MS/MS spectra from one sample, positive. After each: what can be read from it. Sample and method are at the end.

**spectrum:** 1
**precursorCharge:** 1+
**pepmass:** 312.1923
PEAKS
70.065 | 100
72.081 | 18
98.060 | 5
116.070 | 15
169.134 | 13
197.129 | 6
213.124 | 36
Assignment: Level 2: Val-pro-pro | C15H25N3O4 | [M+H]+ | CC(C)C(N)C(=O)N1CCCC1C(=O)N1CCCC1C(=O)O. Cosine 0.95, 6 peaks. Observed at 105 s.
Annotated peaks: m/z 213.124 C10H17N2O3+ from *N1CCCC1C(=O)N1CCCC1C(=O)O; m/z 197.129 C10H17N2O2+ from *C(=O)C1CCCN1C(=O)C(N)C(C)C; m/z 169.134 C9H17N2O+ from *C1CCCN1C(=O)C(N)C(C)C; m/z 116.070 C5H10NO2+ from *N1CCCC1C(=O)O; m/z 72.081 C4H10N+ valine immonium; m/z 70.065 C4H8N+ pyrrolinium (proline/pyrrolidine immonium)

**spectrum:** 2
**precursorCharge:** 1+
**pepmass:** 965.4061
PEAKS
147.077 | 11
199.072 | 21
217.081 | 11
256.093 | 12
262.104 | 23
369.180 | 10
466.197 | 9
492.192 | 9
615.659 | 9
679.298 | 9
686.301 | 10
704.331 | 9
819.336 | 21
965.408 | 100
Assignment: Unknown. Observed at 101 s.

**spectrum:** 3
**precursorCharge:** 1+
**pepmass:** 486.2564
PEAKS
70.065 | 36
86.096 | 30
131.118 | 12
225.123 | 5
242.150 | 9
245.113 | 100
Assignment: The ion is C21H36N5O8+. Observed at 118 s.
Annotated peaks: m/z 245.113 C10H17N2O5+; m/z 242.150 C11H20N3O3+; m/z 225.123 C11H17N2O3+; m/z 131.118 C6H15N2O+; m/z 86.096 C5H12N+; m/z 70.065 C4H8N+

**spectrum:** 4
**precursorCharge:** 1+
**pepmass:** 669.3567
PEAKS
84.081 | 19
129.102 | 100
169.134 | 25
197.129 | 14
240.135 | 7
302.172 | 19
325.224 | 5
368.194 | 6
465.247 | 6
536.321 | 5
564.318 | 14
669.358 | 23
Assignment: Ion C29H49N8O10+, likely [M+H]+ of C29H48N8O10; structure open. Observed at 103 s.
Chance of each structure for C29H48N8O10 [M+H]+: CC(C)C(NC(=O)C1CCCN1C(=O)C(CCCCN)NC(=O)C(CCC(N)=O)NC(=O)C1CCC(=O)N1)C(=O)NC(CO)C(=O)O (in silico), p=0.16; not listed, p=0.84
Annotated peaks: m/z 669.358 C29H49N8O10+ precursor; m/z 302.172 C14H20N7O+; m/z 197.129 C10H17N2O2+; m/z 169.134 C9H17N2O+; m/z 129.102 C6H13N2O+; m/z 84.081 C5H10N+

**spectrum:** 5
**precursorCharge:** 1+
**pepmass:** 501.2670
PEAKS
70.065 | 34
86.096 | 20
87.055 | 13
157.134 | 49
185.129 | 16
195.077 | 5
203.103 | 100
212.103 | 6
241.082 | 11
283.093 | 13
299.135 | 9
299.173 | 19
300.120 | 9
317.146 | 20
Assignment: Ion C21H37N6O8+, likely [M+H]+ of C21H36N6O8; structure open. Observed at 116 s.
Chance of each structure for C21H36N6O8 [M+H]+: CC(C)CC(NC(=O)C(C)N)C(=O)NC(CC(N)=O)C(=O)N1CCCC1C(=O)NC(CO)C(=O)O (in silico), p=0.16; CC(C)CC(NC(=O)C(C)N)C(=O)NC(CC(N)=O)C(=O)NC(CO)C(=O)N1CCCC1C(=O)O, p=0.03; not listed, p=0.81
Annotated peaks: m/z 317.146 C12H21N4O6+; m/z 299.135 C12H19N4O5+; m/z 283.093 C12H15N2O6+; m/z 212.103 C9H14N3O3+; m/z 195.077 C9H11N2O3+; m/z 185.129 C9H17N2O2+; m/z 157.134 C8H17N2O+; m/z 87.055 C3H7N2O+; m/z 86.096 C5H12N+; m/z 70.065 C4H8N+

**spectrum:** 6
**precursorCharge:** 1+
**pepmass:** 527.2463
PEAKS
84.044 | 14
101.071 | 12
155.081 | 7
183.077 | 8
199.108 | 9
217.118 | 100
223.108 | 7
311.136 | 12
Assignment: Ion C22H35N6O9+, likely [M+H]+ of C22H34N6O9; structure open. Observed at 102 s.
Chance of each structure for C22H34N6O9 [M+H]+: CC(NC(=O)C1CCC(=O)N1)C(=O)NC(CCC(N)=O)C(=O)N1CCCC1C(=O)NC(C(=O)O)C(C)O (in silico), p=0.18; not listed, p=0.82
Annotated peaks: m/z 311.136 C13H19N4O5+; m/z 223.108 C11H15N2O3+; m/z 217.118 C9H17N2O4+; m/z 199.108 C9H15N2O3+; m/z 183.077 C8H11N2O3+; m/z 155.081 C7H11N2O2+; m/z 101.071 C4H9N2O+; m/z 84.044 C4H6NO+

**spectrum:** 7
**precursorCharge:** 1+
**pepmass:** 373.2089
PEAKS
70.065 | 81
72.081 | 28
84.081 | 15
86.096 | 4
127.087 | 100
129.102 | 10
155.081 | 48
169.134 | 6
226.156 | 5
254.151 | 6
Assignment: Ion C16H29N4O6+, likely [M+H]+ of C16H28N4O6; structure open. Observed at 101 s.
Annotated peaks: m/z 254.151 C12H20N3O3+; m/z 226.156 C11H20N3O2+; m/z 169.134 C9H17N2O+; m/z 155.081 C7H11N2O2+; m/z 129.102 C6H13N2O+; m/z 127.087 C6H11N2O+; m/z 86.096 C5H12N+; m/z 84.081 C5H10N+; m/z 72.081 C4H10N+; m/z 70.065 C4H8N+

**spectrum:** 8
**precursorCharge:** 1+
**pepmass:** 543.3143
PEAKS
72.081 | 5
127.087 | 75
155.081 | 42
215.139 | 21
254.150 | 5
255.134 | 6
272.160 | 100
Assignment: The ion is C24H43N6O8+. Observed at 107 s.
Annotated peaks: m/z 272.160 C12H22N3O4+; m/z 255.134 C12H19N2O4+; m/z 254.150 C12H20N3O3+; m/z 215.139 C10H19N2O3+; m/z 155.081 C7H11N2O2+; m/z 127.087 C6H11N2O+; m/z 72.081 C4H10N+

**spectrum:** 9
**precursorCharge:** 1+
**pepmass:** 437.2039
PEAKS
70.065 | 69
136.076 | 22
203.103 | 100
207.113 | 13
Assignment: Ion C20H29N4O7+, likely [M+H]+ of C20H28N4O7; structure open. Observed at 112 s.
Chance of each structure for C20H28N4O7 [M+H]+: CC(NC(=O)C(N)Cc1ccc(O)cc1)C(=O)N1CCCC1C(=O)NC(CO)C(=O)O (in silico), p=0.10; CC(N)C(=O)NC(Cc1ccc(O)cc1)C(=O)N1CCCC1C(=O)NC(CO)C(=O)O (in silico), p=0.06; not listed, p=0.84
Annotated peaks: m/z 207.113 C11H15N2O2+; m/z 203.103 C8H15N2O4+; m/z 136.076 C8H10NO+; m/z 70.065 C4H8N+

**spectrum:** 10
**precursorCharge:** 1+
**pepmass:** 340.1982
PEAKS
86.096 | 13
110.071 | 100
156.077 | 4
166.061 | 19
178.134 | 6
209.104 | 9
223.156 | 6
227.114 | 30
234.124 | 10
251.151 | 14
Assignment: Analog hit: Histidinyl-Isoleucine | CCC(C)C(NC(=O)C(N)Cc1cnc[nH]1)C(=O)O | [M+H]+ | delta +71.0371 | +C3H5NO. That gives C15H25N5O4 ([M+H]+). Reads as an alanine-size residue added. The scaffold is a hypothesis. Observed at 100 s.
Annotated peaks: m/z 251.151 C12H19N4O2+ (C3H7NO2 lost); m/z 227.114 C9H15N4O3+; m/z 223.156 C11H19N4O+; m/z 209.104 C9H13N4O2+; m/z 178.134 C10H16N3+; m/z 166.061 C7H8N3O2+; m/z 156.077 C6H10N3O2+; m/z 110.071 C5H8N3+; m/z 86.096 C5H12N+

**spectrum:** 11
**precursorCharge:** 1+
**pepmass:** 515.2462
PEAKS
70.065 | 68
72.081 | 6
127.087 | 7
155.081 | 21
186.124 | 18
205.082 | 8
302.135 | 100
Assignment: Ion C21H35N6O9+, likely [M+H]+ of C21H34N6O9; structure open. Likely class: Carboxylic acids and derivatives. Observed at 117 s.
Chance of each structure for C21H34N6O9 [M+H]+: CC(C)C(NC(=O)C(N)CC(N)=O)C(=O)N1CCCC1C(=O)NCC(=O)NC(CCC(=O)O)C(=O)O (in silico), p=0.21; not listed, p=0.79
Annotated peaks: m/z 302.135 C12H20N3O6+; m/z 205.082 C7H13N2O5+; m/z 186.124 C8H16N3O2+; m/z 155.081 C7H11N2O2+; m/z 127.087 C6H11N2O+; m/z 72.081 C4H10N+; m/z 70.065 C4H8N+

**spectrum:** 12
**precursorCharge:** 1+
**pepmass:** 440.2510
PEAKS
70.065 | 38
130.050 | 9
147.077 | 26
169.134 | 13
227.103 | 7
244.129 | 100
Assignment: Ion C20H34N5O6+, likely [M+H]+ of C20H33N5O6; structure open. Observed at 104 s.
Chance of each structure for C20H33N5O6 [M+H]+: CC(C)C(NC(=O)C1CCCN1)C(=O)N1CCCC1C(=O)NC(CCC(N)=O)C(=O)O (in silico), p=0.22; not listed, p=0.78
Annotated peaks: m/z 244.129 C10H18N3O4+; m/z 227.103 C10H15N2O4+; m/z 169.134 C9H17N2O+; m/z 147.077 C5H11N2O3+; m/z 130.050 C5H8NO3+; m/z 70.065 C4H8N+

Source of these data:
Source: Escherichia coli
MS platform: Orbitrap ID-X
Medium: LB
Method: Orbitrap ID-X LC-MS/MS
Extract: methanol pellet extraction
Dataset: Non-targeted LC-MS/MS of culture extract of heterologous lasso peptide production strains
